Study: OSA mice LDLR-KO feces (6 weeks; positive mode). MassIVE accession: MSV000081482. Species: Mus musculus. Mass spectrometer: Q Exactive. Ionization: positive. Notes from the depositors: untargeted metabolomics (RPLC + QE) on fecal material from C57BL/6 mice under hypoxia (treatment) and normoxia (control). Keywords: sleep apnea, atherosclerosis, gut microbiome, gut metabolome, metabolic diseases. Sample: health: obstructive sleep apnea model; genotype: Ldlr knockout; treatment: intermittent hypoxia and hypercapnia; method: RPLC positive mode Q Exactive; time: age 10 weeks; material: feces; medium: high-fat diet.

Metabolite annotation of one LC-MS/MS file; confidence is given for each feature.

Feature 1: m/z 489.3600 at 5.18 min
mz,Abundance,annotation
95.086,39.77,C7H11+
109.101,33.03,C8H13+
121.101,39.50,
149.133,30.69,C11H17+
175.148,63.87,C13H19+
177.164,56.54,C13H21+
187.151,31.52,
189.164,27.76,C14H21+
193.159,100.00,C13H21O+
409.310,43.58,C28H41O2+ (C2H8O3 lost)
-> Ion formula probably C30H49O5+. Estimated probability 0.57.

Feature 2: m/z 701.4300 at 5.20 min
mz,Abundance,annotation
86.096,99.76,C5H12N+
112.076,11.63,C6H10NO+
130.086,12.83,C6H12NO2+
186.149,46.90,C10H20NO2+
196.133,100.00,C11H18NO2+
197.137,10.65,
214.144,92.87,C11H20NO3+
240.123,13.26,C12H18NO4+
242.284,14.04,C16H36N+
258.133,17.25,C12H20NO5+
-> Likely formula C34H57N3O11 ([M+NH4]+, ion C34H61N4O11+). Class: Peptidomimetics. Estimated probability 0.94.
Ranked candidates for C34H57N3O11 [M+NH4]+: CCC(C(=O)O)C1C(=O)OC(C(C)C)C(=O)N(C)C(C(C)C)C(=O)OC(C(C)C)C(=O)N(C)C(C(C)C)C(=O)OC(C(C)C)C(=O)N1C (in silico): 6%; CC(C)C1OC(=O)C(C(C)C)N(C)C(=O)C(C(C)C)OC(=O)C(C(C)CC(=O)O)N(C)C(=O)C(C(C)C)OC(=O)C(C(C)C)N(C)C1=O (in silico): 4%; CCC(C(=O)O)C1OC(=O)C(C(C)C)N(C)C(=O)C(C(C)C)OC(=O)C(C(C)C)N(C)C(=O)C(C(C)C)OC(=O)C(C(C)C)N(C)C1=O (in silico): 3%; none of these: 87%

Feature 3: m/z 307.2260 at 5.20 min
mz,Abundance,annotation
71.086,55.47,C5H11+
81.070,48.97,C6H9+
89.060,47.97,
93.070,45.68,C7H9+
95.085,49.51,C7H11+
107.086,74.17,C8H11+
151.099,49.22,
161.132,43.41,C12H17+
193.123,100.00,C12H17O2+
275.200,43.04,C18H27O2+ (CH4O lost)
-> The ion is C19H31O3+. Estimated probability 1.00.

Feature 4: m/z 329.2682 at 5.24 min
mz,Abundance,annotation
67.055,52.54,C5H7+
81.070,100.00,C6H9+
95.085,99.66,C7H11+
109.101,68.75,C8H13+
121.101,31.67,
123.117,36.55,C9H15+
135.117,22.85,C10H15+
161.132,20.52,C12H17+
261.221,30.47,C18H29O+ (CH8O3 lost)
279.231,60.06,C18H31O2+ (CH6O2 lost)
-> Likely formula C19H36O4 ([M+H]+, ion C19H37O4+). Estimated probability 0.86.

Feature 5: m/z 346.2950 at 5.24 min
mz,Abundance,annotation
67.055,48.46,C5H7+
81.070,100.00,C6H9+
95.085,98.68,C7H11+
109.101,74.90,C8H13+
121.101,31.10,
123.117,45.70,C9H15+
135.117,22.90,C10H15+
173.117,27.83,C9H17O3+
261.221,31.62,C18H29O+ (CH11NO3 lost)
279.231,54.25,C18H31O2+ (CH9NO2 lost)
-> Likely formula C19H36O4 ([M+NH4]+, ion C19H40NO4+). Estimated probability 0.94.

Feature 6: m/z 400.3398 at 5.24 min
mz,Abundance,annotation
60.081,11.52,C3H10N+
81.070,5.38,C6H9+
85.029,100.00,C4H5O2+
86.032,4.62,
95.086,7.28,C7H11+
109.101,5.91,C8H13+
121.101,3.56,
163.148,3.95,
341.268,4.57,C20H37O4+ (C3H9N lost)
400.342,41.75,C23H46NO4+ precursor
-> acylcarnitine; CAR 16:0; C23H45NO4; [M+H]+.

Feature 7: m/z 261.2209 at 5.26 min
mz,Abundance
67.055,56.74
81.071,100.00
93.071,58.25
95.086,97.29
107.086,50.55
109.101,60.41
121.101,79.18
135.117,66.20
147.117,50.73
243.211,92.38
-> Unassigned.

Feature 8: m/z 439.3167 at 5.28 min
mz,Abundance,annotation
95.086,82.47,C7H11+
107.086,46.85,C8H11+
109.101,59.77,C8H13+
119.086,46.12,C9H11+
121.101,86.33,
133.101,47.00,C10H13+
149.133,50.78,C11H17+
175.148,45.63,C13H19+
177.164,100.00,C13H21+
189.164,51.61,C14H21+
-> The ion is C29H43O3+. Estimated probability 1.00.
